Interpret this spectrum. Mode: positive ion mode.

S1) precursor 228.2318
55.055 3 C4H7+
57.071 11 C4H9+
58.066 1
60.045 29 C2H6NO+
67.055 4 C5H7+
69.070 2 C5H9+
71.050 1
71.086 5 C5H11+
74.061 1
81.070 4 C6H9+
83.086 3 C6H11+
85.102 2 C6H13+
93.070 1
95.086 8 C7H11+
97.065 1
97.102 2 C7H13+
109.101 4 C8H13+
118.967 1
119.085 1
119.975 1
133.101 1
151.148 1
163.964 1
175.148 4
183.174 2 C12H23O+ (C2H7N lost)
193.159 2
211.170 1
228.232 100 C14H30NO+ precursor
Ion C14H30NO+, likely [M+H]+ of C14H29NO; structure open. Estimated probability 0.81. Elutes at 4.9 min.
Possible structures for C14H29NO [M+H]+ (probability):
- 0.48 N-dodecylacetamide, CCCCCCCCCCCCNC(C)=O
- 0.52 none of these

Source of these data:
Mass spectrometer: q-exactive plus
Run type: blank
Title: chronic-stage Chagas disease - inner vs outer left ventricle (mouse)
